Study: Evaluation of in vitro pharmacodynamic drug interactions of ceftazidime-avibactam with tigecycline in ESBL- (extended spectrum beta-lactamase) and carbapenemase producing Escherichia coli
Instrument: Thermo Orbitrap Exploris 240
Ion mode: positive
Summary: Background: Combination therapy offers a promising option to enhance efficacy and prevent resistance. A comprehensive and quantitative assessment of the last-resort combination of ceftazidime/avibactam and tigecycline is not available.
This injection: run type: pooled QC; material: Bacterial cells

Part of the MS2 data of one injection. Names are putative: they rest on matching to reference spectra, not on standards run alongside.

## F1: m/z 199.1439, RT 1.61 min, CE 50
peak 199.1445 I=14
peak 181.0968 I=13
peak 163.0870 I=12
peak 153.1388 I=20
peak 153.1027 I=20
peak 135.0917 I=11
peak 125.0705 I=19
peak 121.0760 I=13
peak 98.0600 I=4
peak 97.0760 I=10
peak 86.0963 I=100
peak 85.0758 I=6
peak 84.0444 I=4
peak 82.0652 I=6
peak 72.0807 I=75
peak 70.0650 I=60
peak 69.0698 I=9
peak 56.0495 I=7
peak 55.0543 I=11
Ion formula C10H19N2O2+; adduct and structure open.
Annotated peaks: m/z 199.1445 C10H19N2O2+ precursor | m/z 153.1388 C9H17N2+ (loss of CH2O2) | m/z 153.1027 C8H13N2O+ (loss of C2H6O) | m/z 135.0917 C8H11N2+ (loss of C2H8O2) | m/z 125.0705 C6H9N2O+ (loss of C4H10O) | m/z 121.0760 C7H9N2+ (loss of C3H10O2) | m/z 97.0760 C5H9N2+ | m/z 86.0963 C5H12N+ | m/z 85.0758 C4H9N2+ | m/z 82.0652 C5H8N+ | m/z 72.0807 C4H10N+ | m/z 70.0650 C4H8N+ | m/z 69.0698 C5H9+ | m/z 56.0495 C3H6N+ | m/z 55.0543 C4H7+
Ranked candidates for C10H18N2O2 [M+H]+: 0.22 3,6-Diisopropylpiperazine-2,5-dione, CC(C)C1NC(=O)C(C(C)C)NC1=O | 0.14 3-propan-2-yl-6-propylpiperazine-2,5-dione, CCCC1NC(=O)C(C(C)C)NC1=O | 0.64 not listed

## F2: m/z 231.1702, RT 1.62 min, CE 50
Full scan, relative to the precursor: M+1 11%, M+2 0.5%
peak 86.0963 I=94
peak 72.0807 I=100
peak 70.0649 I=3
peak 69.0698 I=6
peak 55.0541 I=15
[M+H]+ of ValylIsoleucine (C11H22N2O3); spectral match. C(C)C(C)C(NC(=O)C(N)C(C)C)C(=O)O The isomer Leucylvaline (CC(C)CC(N)C(=O)NC(C(=O)O)C(C)C) fits about as well. Belongs to Organic acids and derivatives / Carboxylic acids and derivatives.
Annotated peaks: m/z 86.0963 C5H12N+ | m/z 72.0807 C4H10N+ | m/z 70.0649 C4H8N+ | m/z 55.0541 C4H7+

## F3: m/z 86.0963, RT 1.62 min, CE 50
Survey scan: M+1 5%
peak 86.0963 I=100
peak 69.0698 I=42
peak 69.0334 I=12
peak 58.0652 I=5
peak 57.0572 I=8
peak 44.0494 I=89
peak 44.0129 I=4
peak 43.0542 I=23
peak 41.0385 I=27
Ion formula C5H12N+; adduct and structure open. May be an in-source fragment.
Annotated peaks: m/z 86.0963 C5H12N+ precursor | m/z 69.0698 C5H9+ (loss of NH3) | m/z 58.0652 C3H8N+ (loss of C2H4) | m/z 44.0494 C2H6N+ (loss of C3H6) | m/z 43.0542 C3H7+ (loss of C2H5N) | m/z 41.0385 C3H5+ (loss of C2H7N)

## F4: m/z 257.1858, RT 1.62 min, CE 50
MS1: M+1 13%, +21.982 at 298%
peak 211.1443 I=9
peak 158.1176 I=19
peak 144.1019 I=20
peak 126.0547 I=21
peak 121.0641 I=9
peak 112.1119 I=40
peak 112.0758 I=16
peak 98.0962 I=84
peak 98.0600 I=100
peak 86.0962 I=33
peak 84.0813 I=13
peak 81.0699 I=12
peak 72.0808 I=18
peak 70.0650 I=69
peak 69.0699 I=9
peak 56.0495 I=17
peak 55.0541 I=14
C13H25N2O3+; most likely C13H24N2O3 as [M+H]+. No structure assigned. Likely class: Carboxylic acids and derivatives.
Annotated peaks: m/z 211.1443 C11H19N2O2+ (loss of C2H6O) | m/z 158.1176 C8H16NO2+ (loss of C5H9NO) | m/z 144.1019 C7H14NO2+ | m/z 126.0547 C6H8NO2+ | m/z 121.0641 C8H9O+ | m/z 112.1119 C7H14N+ | m/z 112.0758 C6H10NO+ | m/z 98.0962 C6H12N+ | m/z 98.0600 C5H8NO+ | m/z 86.0962 C5H12N+ | m/z 84.0813 C5H10N+ | m/z 81.0699 C6H9+ | m/z 72.0808 C4H10N+ | m/z 70.0650 C4H8N+ | m/z 69.0699 C5H9+ | m/z 56.0495 C3H6N+ | m/z 55.0541 C4H7+

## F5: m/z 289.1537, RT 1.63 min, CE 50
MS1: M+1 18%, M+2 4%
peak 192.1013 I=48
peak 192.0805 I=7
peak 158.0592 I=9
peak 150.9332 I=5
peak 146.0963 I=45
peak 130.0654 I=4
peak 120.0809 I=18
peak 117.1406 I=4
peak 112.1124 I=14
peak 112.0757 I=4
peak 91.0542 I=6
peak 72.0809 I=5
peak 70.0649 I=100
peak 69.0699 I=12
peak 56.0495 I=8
C16H21N2O3+; most likely C16H20N2O3 as [M+H]+. No structure assigned. Likely class: Carboxylic acids and derivatives.
Annotated peaks: m/z 192.1013 C11H14NO2+ (loss of C5H7NO) | m/z 192.0805 C14H10N+ (loss of C2H11NO3) | m/z 158.0592 C10H8NO+ | m/z 146.0963 C10H12N+ | m/z 130.0654 C9H8N+ | m/z 120.0809 C8H10N+ | m/z 112.1124 C7H14N+ | m/z 112.0757 C6H10NO+ | m/z 91.0542 C7H7+ | m/z 72.0809 C4H10N+ | m/z 70.0649 C4H8N+ | m/z 69.0699 C5H9+ | m/z 56.0495 C3H6N+

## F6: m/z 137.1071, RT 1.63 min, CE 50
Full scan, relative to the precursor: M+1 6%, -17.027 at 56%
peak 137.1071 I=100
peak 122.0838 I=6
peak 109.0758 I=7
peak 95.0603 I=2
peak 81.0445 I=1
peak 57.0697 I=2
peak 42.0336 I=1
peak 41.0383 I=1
Ion formula C8H13N2+; adduct and structure open.
Annotated peaks: m/z 137.1071 C8H13N2+ precursor | m/z 122.0838 C7H10N2+• | m/z 109.0758 C6H9N2+ (loss of C2H4) | m/z 95.0603 C5H7N2+ (loss of C3H6) | m/z 81.0445 C4H5N2+ (loss of C4H8) | m/z 57.0697 C4H9+ (loss of C4H4N2) | m/z 42.0336 C2H4N+ (loss of C6H9N) | m/z 41.0383 C3H5+ (loss of C5H8N2)

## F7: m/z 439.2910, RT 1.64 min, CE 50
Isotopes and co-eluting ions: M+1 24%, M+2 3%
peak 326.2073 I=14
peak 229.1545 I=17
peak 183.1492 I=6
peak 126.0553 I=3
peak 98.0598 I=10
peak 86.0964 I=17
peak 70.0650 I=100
C22H39N4O5+; most likely C22H38N4O5 as [M+H]+. No structure assigned. Likely class: Polypeptides.
Annotated peaks: m/z 326.2073 C16H28N3O4+ | m/z 229.1545 C11H21N2O3+ | m/z 183.1492 C10H19N2O+ | m/z 98.0598 C5H8NO+ | m/z 86.0964 C5H12N+ | m/z 70.0650 C4H8N+
Ranked candidates for C22H38N4O5 [M+H]+: 0.04 CC(C)CC(N)C(=O)N1CCCC1C(=O)N1CCCC1C(=O)NC(CC(C)C)C(=O)O | 0.04 CCC(C)C(NC(=O)C1CCCN1C(=O)C1CCCN1C(=O)C(N)CC(C)C)C(=O)O (in silico) | 0.03 CCC(C)C(N)C(=O)N1CCCC1C(=O)N1CCCC1C(=O)NC(C(=O)O)C(C)CC (in silico) | 0.03 CCC(C)C(N)C(=O)N1CCCC1C(=O)N1CCCC1C(=O)NC(CC(C)C)C(=O)O (in silico) | 0.86 not listed

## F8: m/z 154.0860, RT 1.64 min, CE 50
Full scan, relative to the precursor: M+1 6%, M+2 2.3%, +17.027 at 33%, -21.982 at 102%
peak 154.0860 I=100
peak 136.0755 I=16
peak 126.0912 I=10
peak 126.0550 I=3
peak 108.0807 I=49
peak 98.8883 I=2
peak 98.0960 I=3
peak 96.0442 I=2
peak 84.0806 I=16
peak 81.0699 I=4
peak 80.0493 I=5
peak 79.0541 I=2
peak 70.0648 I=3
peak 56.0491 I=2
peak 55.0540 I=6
Ion formula C8H12NO2+; adduct and structure open.
Annotated peaks: m/z 154.0860 C8H12NO2+ precursor | m/z 136.0755 C8H10NO+ (loss of H2O) | m/z 126.0912 C7H12NO+ (loss of CO) | m/z 126.0550 C6H8NO2+ (loss of C2H4) | m/z 108.0807 C7H10N+ (loss of CH2O2) | m/z 98.0960 C6H12N+ (loss of C2O2) | m/z 96.0442 C5H6NO+ (loss of C3H6O) | m/z 84.0806 C5H10N+ (loss of C3H2O2) | m/z 81.0699 C6H9+ (loss of C2H3NO2) | m/z 80.0493 C5H6N+ (loss of C3H6O2) | m/z 79.0541 C6H7+ (loss of C2H5NO2) | m/z 70.0648 C4H8N+ (loss of C4H4O2) | m/z 55.0540 C4H7+ (loss of C4H5NO2)
Ranked candidates for C8H11NO2 [M+H]+: 0.13 3-pyrrolidin-1-yl-2H-furan-5-one, O=C1C=C(N2CCCC2)CO1 | 0.87 not listed

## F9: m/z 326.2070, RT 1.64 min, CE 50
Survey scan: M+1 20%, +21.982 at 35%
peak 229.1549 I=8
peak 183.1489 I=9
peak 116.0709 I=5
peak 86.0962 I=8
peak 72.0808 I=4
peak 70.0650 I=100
C16H28N3O4+; most likely C16H27N3O4 as [M+H]+. No structure assigned.
Annotated peaks: m/z 229.1549 C11H21N2O3+ (loss of C5H7NO) | m/z 183.1489 C10H19N2O+ | m/z 116.0709 C5H10NO2+ | m/z 86.0962 C5H12N+ | m/z 72.0808 C4H10N+ | m/z 70.0650 C4H8N+
Ranked candidates for C16H27N3O4 [M+H]+: 0.16 Pro-Ile-Pro, CCC(C)C(NC(=O)C1CCCN1)C(=O)N1CCCC1C(=O)O | 0.08 Ile-Pro-Pro, CCC(C)C(N)C(=O)N1CCCC1C(=O)N1CCCC1C(=O)O | 0.07 Pro-Leu-Pro, CC(C)CC(NC(=O)C1CCCN1)C(=O)N1CCCC1C(=O)O | 0.69 not listed

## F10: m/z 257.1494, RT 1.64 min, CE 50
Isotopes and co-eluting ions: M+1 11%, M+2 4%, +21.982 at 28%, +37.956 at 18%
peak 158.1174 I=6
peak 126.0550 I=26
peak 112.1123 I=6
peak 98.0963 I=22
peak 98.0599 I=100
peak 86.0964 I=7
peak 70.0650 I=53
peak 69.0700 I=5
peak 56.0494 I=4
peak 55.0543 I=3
Ion formula C12H21N2O4+; adduct and structure open. Likely class: Carboxylic acids and derivatives.
Annotated peaks: m/z 158.1174 C8H16NO2+ (loss of C4H5NO2) | m/z 126.0550 C6H8NO2+ | m/z 112.1123 C7H14N+ | m/z 98.0963 C6H12N+ | m/z 98.0599 C5H8NO+ | m/z 86.0964 C5H12N+ | m/z 70.0650 C4H8N+ | m/z 69.0700 C5H9+ | m/z 56.0494 C3H6N+

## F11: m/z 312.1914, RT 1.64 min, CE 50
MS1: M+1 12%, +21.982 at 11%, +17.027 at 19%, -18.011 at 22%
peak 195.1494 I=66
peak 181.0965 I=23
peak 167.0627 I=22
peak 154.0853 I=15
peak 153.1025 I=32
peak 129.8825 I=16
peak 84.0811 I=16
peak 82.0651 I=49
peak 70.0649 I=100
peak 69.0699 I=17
C15H26N3O4+; most likely C15H25N3O4 as [M+H]+. No structure assigned.
Annotated peaks: m/z 195.1494 C11H19N2O+ | m/z 181.0965 C9H13N2O2+ | m/z 154.0853 C8H12NO2+ | m/z 153.1025 C8H13N2O+ | m/z 84.0811 C5H10N+ | m/z 82.0651 C5H8N+ | m/z 70.0649 C4H8N+ | m/z 69.0699 C5H9+

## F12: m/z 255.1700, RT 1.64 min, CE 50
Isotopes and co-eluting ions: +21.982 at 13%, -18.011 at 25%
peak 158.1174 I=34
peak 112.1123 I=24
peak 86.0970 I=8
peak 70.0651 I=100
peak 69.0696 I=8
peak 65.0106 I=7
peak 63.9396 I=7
C13H23N2O3+; most likely C13H22N2O3 as [M+H]+. No structure assigned. Likely class: Carboxylic acids and derivatives.
Annotated peaks: m/z 158.1174 C8H16NO2+ (loss of C5H7NO) | m/z 112.1123 C7H14N+ | m/z 86.0970 C5H12N+ | m/z 70.0651 C4H8N+ | m/z 69.0696 C5H9+

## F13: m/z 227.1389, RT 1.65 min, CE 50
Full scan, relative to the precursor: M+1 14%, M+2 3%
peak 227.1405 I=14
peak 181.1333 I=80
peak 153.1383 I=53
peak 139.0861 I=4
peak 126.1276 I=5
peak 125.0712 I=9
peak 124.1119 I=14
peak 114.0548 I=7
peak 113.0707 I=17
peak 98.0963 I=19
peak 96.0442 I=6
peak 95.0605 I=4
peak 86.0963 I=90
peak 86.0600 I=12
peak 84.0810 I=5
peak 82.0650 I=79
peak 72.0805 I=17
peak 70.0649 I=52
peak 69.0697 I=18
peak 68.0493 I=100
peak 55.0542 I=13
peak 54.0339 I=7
C11H19N2O3+; most likely C11H18N2O3 as [M+H]+. No structure assigned. Likely class: Carboxylic acids and derivatives.
Annotated peaks: m/z 227.1405 C11H19N2O3+ precursor | m/z 181.1333 C10H17N2O+ (loss of CH2O2) | m/z 153.1383 C9H17N2+ (loss of C2H2O3) | m/z 139.0861 C7H11N2O+ (loss of C4H8O2) | m/z 126.1276 C8H16N+ | m/z 125.0712 C6H9N2O+ | m/z 124.1119 C8H14N+ | m/z 114.0548 C5H8NO2+ | m/z 113.0707 C5H9N2O+ | m/z 98.0963 C6H12N+ | m/z 96.0442 C5H6NO+ | m/z 95.0605 C5H7N2+ | m/z 86.0963 C5H12N+ | m/z 86.0600 C4H8NO+ | m/z 84.0810 C5H10N+ | m/z 82.0650 C5H8N+ | m/z 72.0805 C4H10N+ | m/z 70.0649 C4H8N+ | m/z 69.0697 C5H9+ | m/z 68.0493 C4H6N+ | m/z 55.0542 C4H7+ | m/z 54.0339 C3H4N+
Ranked candidates for C11H18N2O3 [M+H]+: 0.12 cyclo(L-Leu-L-4-Hyp), CC(C)CC1NC(=O)C2CC(O)CN2C1=O | 0.10 CC(C)CC1NC(=O)C2C(O)CCN2C1=O | 0.07 CCC(C)C1NC(=O)C2C(O)CCN2C1=O | 0.04 CCC(C)C1NC(=O)C2CCC(O)N2C1=O | 0.04 Staphyloamide A, CCC(C)C1NC(=O)C2(O)CCCN2C1=O | 0.63 not listed

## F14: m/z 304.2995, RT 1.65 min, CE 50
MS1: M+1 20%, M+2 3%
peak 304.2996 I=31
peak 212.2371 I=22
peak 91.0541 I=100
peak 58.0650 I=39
Ion formula C21H38N+; adduct and structure open. Likely class: Benzene and substituted derivatives.
Annotated peaks: m/z 304.2996 C21H38N+ precursor | m/z 212.2371 C14H30N+ (loss of C7H8) | m/z 91.0541 C7H7+ | m/z 58.0650 C3H8N+

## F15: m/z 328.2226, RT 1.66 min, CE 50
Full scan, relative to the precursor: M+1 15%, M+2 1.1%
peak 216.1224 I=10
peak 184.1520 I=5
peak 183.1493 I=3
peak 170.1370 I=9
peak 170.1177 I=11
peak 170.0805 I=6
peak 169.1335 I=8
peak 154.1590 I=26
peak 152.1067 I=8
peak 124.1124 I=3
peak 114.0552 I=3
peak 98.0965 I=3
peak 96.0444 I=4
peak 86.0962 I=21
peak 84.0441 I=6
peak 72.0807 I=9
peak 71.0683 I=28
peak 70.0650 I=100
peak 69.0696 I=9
C16H30N3O4+; most likely C16H29N3O4 as [M+H]+. No structure assigned. Likely class: Carboxylic acids and derivatives.
Annotated peaks: m/z 216.1224 C10H18NO4+ | m/z 170.1177 C9H16NO2+ | m/z 170.0805 C8H12NO3+ | m/z 169.1335 C9H17N2O+ | m/z 154.1590 C10H20N+ | m/z 152.1067 C9H14NO+ | m/z 86.0962 C5H12N+ | m/z 84.0441 C4H6NO+ | m/z 72.0807 C4H10N+ | m/z 70.0650 C4H8N+ | m/z 69.0696 C5H9+

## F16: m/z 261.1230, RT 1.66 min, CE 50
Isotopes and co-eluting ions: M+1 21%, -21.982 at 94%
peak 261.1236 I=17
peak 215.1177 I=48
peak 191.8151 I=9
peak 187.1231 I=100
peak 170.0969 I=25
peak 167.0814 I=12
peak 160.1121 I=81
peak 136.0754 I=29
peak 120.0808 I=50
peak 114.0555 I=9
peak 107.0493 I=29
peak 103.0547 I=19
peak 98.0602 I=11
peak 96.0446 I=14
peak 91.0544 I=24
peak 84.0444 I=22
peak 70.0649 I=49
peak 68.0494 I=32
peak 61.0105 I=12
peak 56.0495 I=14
Ion formula C14H17N2O3+; adduct and structure open. Likely class: Carboxylic acids and derivatives.
Annotated peaks: m/z 261.1236 C14H17N2O3+ precursor | m/z 215.1177 C13H15N2O+ (loss of CH2O2) | m/z 187.1231 C12H15N2+ (loss of C2H2O3) | m/z 170.0969 C12H12N+ (loss of C2H5NO3) | m/z 167.0814 C8H11N2O2+ (loss of C6H6O) | m/z 160.1121 C11H14N+ | m/z 136.0754 C8H10NO+ | m/z 120.0808 C8H10N+ | m/z 114.0555 C5H8NO2+ | m/z 107.0493 C7H7O+ | m/z 103.0547 C8H7+ | m/z 98.0602 C5H8NO+ | m/z 96.0446 C5H6NO+ | m/z 91.0544 C7H7+ | m/z 84.0444 C4H6NO+ | m/z 70.0649 C4H8N+ | m/z 68.0494 C4H6N+ | m/z 56.0495 C3H6N+
Ranked candidates for C14H16N2O3 [M+H]+: 0.14 cyclo(-L-Phe-D-6-Hyp), O=C1C(Cc2ccccc2)N=C(O)C2(O)CCCN12 | 0.06 cyclo(Phe-4-Hyp), O=C1C(Cc2ccccc2)N=C(O)C2CC(O)CN12 | 0.06 3S-hydroxylcyclo(S-Pro-S-Phe), O=C1NC(Cc2ccccc2)C(=O)N2C(O)CCC12 | 0.74 not listed

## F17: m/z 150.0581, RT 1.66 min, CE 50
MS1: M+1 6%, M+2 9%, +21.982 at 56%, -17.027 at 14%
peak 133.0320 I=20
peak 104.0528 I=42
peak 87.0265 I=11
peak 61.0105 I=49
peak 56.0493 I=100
C5H11NO2S, seen as [M+H]+. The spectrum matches Methionine, OC(=O)C(N)CCSC (MSI level 2). Compound class: Carboxylic acids and derivatives.
Annotated peaks: m/z 133.0320 C5H9O2S+ (loss of NH3) | m/z 104.0528 C4H10NS+ (loss of CH2O2) | m/z 87.0265 C4H7S+ (loss of CH5NO2) | m/z 61.0105 C2H5S+ (loss of C3H7NO2) | m/z 56.0493 C3H6N+ (loss of C2H6O2S)

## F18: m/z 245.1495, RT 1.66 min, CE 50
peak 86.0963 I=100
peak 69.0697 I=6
C11H21N2O4+; most likely C11H20N2O4 as [M+H]+. No structure assigned. Likely class: Carboxylic acids and derivatives.
Annotated peaks: m/z 86.0963 C5H12N+ | m/z 69.0697 C5H9+

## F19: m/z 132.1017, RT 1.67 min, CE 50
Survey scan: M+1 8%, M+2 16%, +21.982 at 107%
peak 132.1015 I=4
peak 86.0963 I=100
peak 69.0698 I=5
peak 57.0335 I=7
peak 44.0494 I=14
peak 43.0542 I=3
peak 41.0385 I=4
Tentative: Leucine (C6H13NO2, [M+H]+), OC(=O)C(N)CC(C)C, or a close isomer. Alternative with the same formula: Norleucine (CCCCC(N)C(=O)O). Belongs to Organic acids and derivatives / Carboxylic acids and derivatives.
Annotated peaks: m/z 132.1015 C6H14NO2+ precursor | m/z 86.0963 C5H12N+ (loss of CH2O2) | m/z 69.0698 C5H9+ (loss of CH5NO2) | m/z 44.0494 C2H6N+ (loss of C4H8O2) | m/z 43.0542 C3H7+ (loss of C3H7NO2) | m/z 41.0385 C3H5+ (loss of C3H9NO2)

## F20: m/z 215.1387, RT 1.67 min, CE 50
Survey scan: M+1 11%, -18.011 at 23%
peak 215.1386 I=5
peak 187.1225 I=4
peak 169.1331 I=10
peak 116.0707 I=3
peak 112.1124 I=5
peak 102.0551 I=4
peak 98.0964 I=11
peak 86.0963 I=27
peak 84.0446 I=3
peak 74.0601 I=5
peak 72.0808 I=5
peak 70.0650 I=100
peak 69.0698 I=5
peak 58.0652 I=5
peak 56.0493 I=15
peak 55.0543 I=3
[M+H]+ of C10H18N2O3. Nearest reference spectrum H-Pro-Val-OH, CC(C)C(NC(=O)C1CCCN1)C(=O)O; the fit is partial, so an isomer is as likely. Class: Carboxylic acids and derivatives.
Annotated peaks: m/z 215.1386 C10H19N2O3+ precursor | m/z 169.1331 C9H17N2O+ (loss of CH2O2) | m/z 116.0707 C5H10NO2+ (loss of C5H9NO) | m/z 86.0963 C5H12N+ | m/z 84.0446 C4H6NO+ | m/z 74.0601 C3H8NO+ | m/z 72.0808 C4H10N+ | m/z 70.0650 C4H8N+ | m/z 69.0698 C5H9+ | m/z 55.0543 C4H7+

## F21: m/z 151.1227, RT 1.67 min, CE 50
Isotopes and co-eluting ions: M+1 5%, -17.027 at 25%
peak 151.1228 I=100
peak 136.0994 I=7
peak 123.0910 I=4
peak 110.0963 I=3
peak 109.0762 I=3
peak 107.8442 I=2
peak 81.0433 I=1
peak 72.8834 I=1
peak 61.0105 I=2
Ion formula C9H15N2+; adduct and structure open.
Annotated peaks: m/z 151.1228 C9H15N2+ precursor | m/z 136.0994 C8H12N2+• | m/z 123.0910 C7H11N2+ (loss of C2H4) | m/z 110.0963 C7H12N+ (loss of C2H3N) | m/z 109.0762 C6H9N2+ (loss of C3H6)

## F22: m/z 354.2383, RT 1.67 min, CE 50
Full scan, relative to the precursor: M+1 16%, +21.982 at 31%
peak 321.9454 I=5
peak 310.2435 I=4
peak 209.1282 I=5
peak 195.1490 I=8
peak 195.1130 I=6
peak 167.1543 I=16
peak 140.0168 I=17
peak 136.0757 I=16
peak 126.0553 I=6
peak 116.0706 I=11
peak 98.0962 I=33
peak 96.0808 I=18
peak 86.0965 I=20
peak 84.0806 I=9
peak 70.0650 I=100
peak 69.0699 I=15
C18H32N3O4+; most likely C18H31N3O4 as [M+H]+. No structure assigned.
Annotated peaks: m/z 209.1282 C11H17N2O2+ | m/z 195.1490 C11H19N2O+ | m/z 195.1130 C10H15N2O2+ | m/z 167.1543 C10H19N2+ | m/z 136.0757 C8H10NO+ | m/z 126.0553 C6H8NO2+ | m/z 116.0706 C5H10NO2+ | m/z 98.0962 C6H12N+ | m/z 96.0808 C6H10N+ | m/z 86.0965 C5H12N+ | m/z 84.0806 C5H10N+ | m/z 70.0650 C4H8N+ | m/z 69.0699 C5H9+

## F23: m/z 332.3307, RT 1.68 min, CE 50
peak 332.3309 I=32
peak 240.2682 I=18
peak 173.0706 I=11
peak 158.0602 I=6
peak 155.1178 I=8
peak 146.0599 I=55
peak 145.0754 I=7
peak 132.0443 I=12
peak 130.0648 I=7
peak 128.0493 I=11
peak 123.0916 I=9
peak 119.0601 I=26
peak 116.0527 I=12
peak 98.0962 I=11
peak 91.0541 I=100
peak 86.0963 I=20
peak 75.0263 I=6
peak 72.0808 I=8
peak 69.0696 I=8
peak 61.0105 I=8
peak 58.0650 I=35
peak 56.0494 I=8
Ion formula C23H42N+; adduct and structure open. Likely class: Benzene and substituted derivatives.
Annotated peaks: m/z 332.3309 C23H42N+ precursor | m/z 240.2682 C16H34N+ (loss of C7H8) | m/z 98.0962 C6H12N+ | m/z 91.0541 C7H7+ | m/z 86.0963 C5H12N+ | m/z 72.0808 C4H10N+ | m/z 69.0696 C5H9+ | m/z 58.0650 C3H8N+ | m/z 56.0494 C3H6N+

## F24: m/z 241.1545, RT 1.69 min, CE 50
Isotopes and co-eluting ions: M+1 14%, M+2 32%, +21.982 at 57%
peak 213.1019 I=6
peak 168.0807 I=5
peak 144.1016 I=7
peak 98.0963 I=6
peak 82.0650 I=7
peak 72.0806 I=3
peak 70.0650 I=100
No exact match. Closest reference: Pro-ile, CCC(C)C(NC(=O)C1CCCN1)C(=O)O ([M+H]+ 229.1547), shifted by +12.0000 (+C). That gives C12H20N2O3 ([M+H]+). The scaffold is a hypothesis.
Annotated peaks: m/z 144.1016 C7H14NO2+ (loss of C5H7NO) | m/z 98.0963 C6H12N+ | m/z 82.0650 C5H8N+ | m/z 72.0806 C4H10N+ | m/z 70.0650 C4H8N+

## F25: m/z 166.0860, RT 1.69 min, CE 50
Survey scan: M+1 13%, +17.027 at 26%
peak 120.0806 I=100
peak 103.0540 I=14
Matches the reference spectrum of Phenylalanine. Formula C9H11NO2, ion [M+H]+, structure NC(Cc1ccccc1)C(=O)O. (Organic acids and derivatives / Carboxylic acids and derivatives).
Annotated peaks: m/z 120.0806 C8H10N+ (loss of CH2O2) | m/z 103.0540 C8H7+ (loss of CH5NO2)
